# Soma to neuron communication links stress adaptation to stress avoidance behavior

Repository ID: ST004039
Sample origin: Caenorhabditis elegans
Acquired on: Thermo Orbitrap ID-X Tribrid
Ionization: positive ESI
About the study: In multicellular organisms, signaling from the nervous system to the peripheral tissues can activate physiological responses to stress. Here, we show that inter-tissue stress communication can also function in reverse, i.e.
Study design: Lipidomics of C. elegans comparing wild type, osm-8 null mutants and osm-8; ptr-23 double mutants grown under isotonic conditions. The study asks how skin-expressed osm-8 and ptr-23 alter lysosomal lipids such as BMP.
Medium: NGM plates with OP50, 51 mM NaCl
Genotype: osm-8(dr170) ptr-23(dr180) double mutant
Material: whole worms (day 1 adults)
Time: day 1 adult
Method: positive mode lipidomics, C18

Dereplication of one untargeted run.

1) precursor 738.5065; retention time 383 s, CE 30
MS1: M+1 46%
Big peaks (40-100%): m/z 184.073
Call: Ion C41H73NO8P+, likely [M+H]+ of C41H72NO8P; structure open. Class: Glycerophospholipids. Estimated probability 0.99.
Annotated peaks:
184.073: C5H15NO4P+

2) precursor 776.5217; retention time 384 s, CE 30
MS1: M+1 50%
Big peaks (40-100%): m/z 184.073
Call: Ion C44H75NO8P+, likely [M+H]+ of C44H74NO8P; structure open. Class: Glycerophospholipids. Estimated probability 0.98.
Annotated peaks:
184.073: C5H15NO4P+

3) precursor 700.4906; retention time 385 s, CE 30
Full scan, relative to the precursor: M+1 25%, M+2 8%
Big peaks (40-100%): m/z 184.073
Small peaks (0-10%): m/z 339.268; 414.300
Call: PC 30:3, C38H70NO8P, [M+H]+; phosphatidylcholine by its class-specific fragments.
Annotated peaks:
184.073: C5H15NO4P+
339.268: C24H35O+

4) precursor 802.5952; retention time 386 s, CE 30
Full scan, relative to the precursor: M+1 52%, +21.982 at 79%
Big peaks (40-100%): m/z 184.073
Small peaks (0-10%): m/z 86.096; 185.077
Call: Lipid PC 36:2;O (C44H84NO9P, [M+H]+); chains and positions are not fixed. Estimated probability 0.93.
Annotated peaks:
86.096: C5H12N+
184.073: C5H15NO4P+

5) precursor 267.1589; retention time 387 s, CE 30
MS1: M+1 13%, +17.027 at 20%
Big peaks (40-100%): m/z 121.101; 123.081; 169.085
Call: Composition C15H23O4+; not identified further. Estimated probability 0.99.
Annotated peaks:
121.101: C9H13+ loss of C6H10O4
123.081: C8H11O+ loss of C7H12O3
169.085: C9H13O3+ loss of C6H10O

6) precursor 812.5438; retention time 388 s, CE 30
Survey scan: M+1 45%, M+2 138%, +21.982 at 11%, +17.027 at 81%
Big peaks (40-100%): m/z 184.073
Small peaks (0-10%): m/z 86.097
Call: Composition C44H79NO10P+; not identified further. Estimated probability 0.97.
Annotated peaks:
86.097: C5H12N+
184.073: C5H15NO4P+

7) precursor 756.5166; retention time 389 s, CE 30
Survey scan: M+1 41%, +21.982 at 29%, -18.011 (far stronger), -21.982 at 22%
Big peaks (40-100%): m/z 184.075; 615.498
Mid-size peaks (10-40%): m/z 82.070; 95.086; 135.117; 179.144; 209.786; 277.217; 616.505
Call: Composition C41H75NO9P+; not identified further. Class: Glycerophospholipids. Estimated probability 0.98.
Annotated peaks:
95.086: C7H11+
135.117: C10H15+
184.075: C12H10NO+
615.498: C39H67O5+ loss of C2H8NO4P
616.505: C35H71NO5P+ loss of C6H4O4

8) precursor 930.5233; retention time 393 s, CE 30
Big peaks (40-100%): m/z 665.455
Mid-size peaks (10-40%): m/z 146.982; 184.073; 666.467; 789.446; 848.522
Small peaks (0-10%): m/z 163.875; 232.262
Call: Not annotated.

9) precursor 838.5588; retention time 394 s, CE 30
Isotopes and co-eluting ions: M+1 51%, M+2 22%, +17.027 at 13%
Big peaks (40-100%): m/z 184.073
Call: Composition C46H81NO10P+; not identified further. Class: Glycerophospholipids. Estimated probability 0.97.
Annotated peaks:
184.073: C5H15NO4P+

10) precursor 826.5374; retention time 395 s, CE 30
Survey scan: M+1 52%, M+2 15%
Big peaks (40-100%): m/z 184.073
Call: Lipid PC 40:10 (C48H76NO8P, [M+H]+); chains and positions are not fixed. Estimated probability 0.99.
Annotated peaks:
184.073: C5H15NO4P+

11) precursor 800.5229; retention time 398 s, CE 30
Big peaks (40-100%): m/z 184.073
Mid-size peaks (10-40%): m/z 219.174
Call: Ion C46H75NO8P+, likely [M+H]+ of C46H74NO8P; structure open. Class: Glycerophospholipids. Estimated probability 0.96.
Annotated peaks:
184.073: C5H15NO4P+
219.174: C15H23O+

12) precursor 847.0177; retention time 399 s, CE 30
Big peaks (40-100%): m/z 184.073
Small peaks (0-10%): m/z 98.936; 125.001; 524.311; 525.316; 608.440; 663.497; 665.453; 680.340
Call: No annotation.

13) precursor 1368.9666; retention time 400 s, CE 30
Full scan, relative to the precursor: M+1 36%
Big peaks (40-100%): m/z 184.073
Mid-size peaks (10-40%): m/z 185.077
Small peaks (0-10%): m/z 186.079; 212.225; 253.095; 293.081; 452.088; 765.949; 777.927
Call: No annotation.

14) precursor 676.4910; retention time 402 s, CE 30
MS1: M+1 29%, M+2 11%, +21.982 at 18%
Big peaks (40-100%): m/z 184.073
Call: Fragments are those of a phosphatidylcholine. Mass fits PC 28:1, C36H70NO8P, as [M+H]+.
Annotated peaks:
184.073: C5H15NO4P+

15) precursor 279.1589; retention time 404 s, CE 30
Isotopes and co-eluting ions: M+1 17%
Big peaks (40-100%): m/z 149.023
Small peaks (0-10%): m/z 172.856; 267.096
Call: Composition C16H23O4+; not identified further. Class: Benzene and substituted derivatives. Estimated probability 1.00.
Annotated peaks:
149.023: C8H5O3+ loss of C8H18O
Possible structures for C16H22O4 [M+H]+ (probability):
Dibutyl phthalate, CCCCOC(=O)c1ccccc1C(=O)OCCCC: 26%
Diisobutyl phthalate, CC(C)COC(=O)c1ccccc1C(=O)OCC(C)C: 5%
Octyl hydrogen phthalate, CCCCCCCCOC(=O)c1ccccc1C(=O)O: 4%
none of these: 65%

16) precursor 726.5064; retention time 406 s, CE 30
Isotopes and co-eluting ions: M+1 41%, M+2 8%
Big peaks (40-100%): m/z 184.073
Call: Ion C40H73NO8P+, likely [M+H]+ of C40H72NO8P; structure open. Class: Glycerophospholipids. Estimated probability 0.95.
Annotated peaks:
184.073: C5H15NO4P+

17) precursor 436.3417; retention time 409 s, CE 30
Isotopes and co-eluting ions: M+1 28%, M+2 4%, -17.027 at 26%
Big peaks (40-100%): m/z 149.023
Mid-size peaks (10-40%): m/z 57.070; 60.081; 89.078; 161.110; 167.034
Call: Ion C26H46NO4+, likely [M+NH4]+ of C26H42O4; structure open. Class: Benzene and substituted derivatives. Estimated probability 0.95.
Annotated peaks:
57.070: C4H9+
149.023: C8H5O3+
167.034: C8H7O4+
Possible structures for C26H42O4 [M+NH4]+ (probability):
Dinonyl phthalate, CCCCCCCCCOC(=O)c1ccccc1C(=O)OCCCCCCCCC: 10%
bis(2-ethylheptyl) benzene-1,2-dicarboxylate, CCCCCC(CC)COC(=O)c1ccccc1C(=O)OCC(CC)CCCCC: 5%
Di(2,6-dimethyl-4-heptyl) phthalate, CC(C)CC(CC(C)C)OC(=O)c1ccccc1C(=O)OC(CC(C)C)CC(C)C: 5%
dinonan-2-yl benzene-1,3-dicarboxylate, CCCCCCCC(C)OC(=O)c1cccc(C(=O)OC(C)CCCCCCC)c1: 4%
none of these: 76%

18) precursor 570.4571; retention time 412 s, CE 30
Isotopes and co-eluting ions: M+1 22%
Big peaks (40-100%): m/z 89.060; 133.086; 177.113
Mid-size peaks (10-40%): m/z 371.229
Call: Ion C29H64NO9+, likely [M+NH4]+ of C29H60O9; structure open. Class: Organooxygen compounds. Estimated probability 0.95.
Annotated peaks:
89.060: C4H9O2+
133.086: C6H13O3+
177.113: C8H17O4+
Possible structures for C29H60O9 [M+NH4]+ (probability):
CCCCCCCCCCCC(C)OCCOCCOCCOCCOCCOCCOCCOCCO: 26%
CCCCCCCCCCCCCOCCOCCOCCOCCOCCOCCOCCOCCO: 14%
CCCCCCCCCCC(CC)OCCOCCOCCOCCOCCOCCOCCOCCO (in silico): 4%
CCCCCCC(CCCCCC)OCCOCCOCCOCCOCCOCCOCCOCCO (in silico): 3%
none of these: 53%

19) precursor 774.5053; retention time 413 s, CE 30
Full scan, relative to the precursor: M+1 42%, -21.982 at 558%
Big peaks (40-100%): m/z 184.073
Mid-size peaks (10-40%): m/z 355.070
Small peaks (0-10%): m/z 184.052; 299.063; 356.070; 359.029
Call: Composition C42H74NNaO8P+; not identified further. Class: Glycerophospholipids. This ion alone may not settle the call. Estimated probability 0.97.

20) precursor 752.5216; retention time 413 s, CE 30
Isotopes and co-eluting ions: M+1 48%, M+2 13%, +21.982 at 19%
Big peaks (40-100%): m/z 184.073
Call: Ion C42H75NO8P+, likely [M+H]+ of C42H74NO8P; structure open. Class: Glycerophospholipids. Estimated probability 0.99.
Annotated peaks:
184.073: C5H15NO4P+

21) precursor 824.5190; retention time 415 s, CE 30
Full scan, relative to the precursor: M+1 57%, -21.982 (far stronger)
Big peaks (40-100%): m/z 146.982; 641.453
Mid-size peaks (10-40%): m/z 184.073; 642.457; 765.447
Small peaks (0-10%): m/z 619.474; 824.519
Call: Ion C46H76NNaO8P+, likely [M+Na]+ of C46H76NO8P; structure open. Class: Glycerophospholipids. Estimated probability 0.99.
Annotated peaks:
146.982: C2H5NaO4P+
765.447: C43H67NaO8P+ loss of C3H9N
824.519: precursor

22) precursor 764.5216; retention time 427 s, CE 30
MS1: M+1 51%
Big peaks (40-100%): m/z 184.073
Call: Ion formula probably C43H75NO8P+.
Annotated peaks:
184.073: C5H15NO4P+

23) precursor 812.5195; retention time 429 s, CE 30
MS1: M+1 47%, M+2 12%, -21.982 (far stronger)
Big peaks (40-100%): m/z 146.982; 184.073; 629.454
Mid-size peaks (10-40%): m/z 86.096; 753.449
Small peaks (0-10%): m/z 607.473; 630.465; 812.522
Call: Composition C45H76NNaO8P+; not identified further. Class: Glycerophospholipids. Estimated probability 0.98.
Annotated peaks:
86.096: C5H12N+
146.982: C2H5NaO4P+
812.522: precursor

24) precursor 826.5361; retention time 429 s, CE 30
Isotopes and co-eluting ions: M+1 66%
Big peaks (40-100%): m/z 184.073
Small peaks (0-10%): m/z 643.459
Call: Lipid PC 40:10 (C48H76NO8P, [M+H]+); chains and positions are not fixed. Estimated probability 0.99.
Annotated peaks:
184.073: C5H15NO4P+

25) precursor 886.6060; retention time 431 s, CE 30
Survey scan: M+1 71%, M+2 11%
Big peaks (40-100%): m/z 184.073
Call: Unknown.
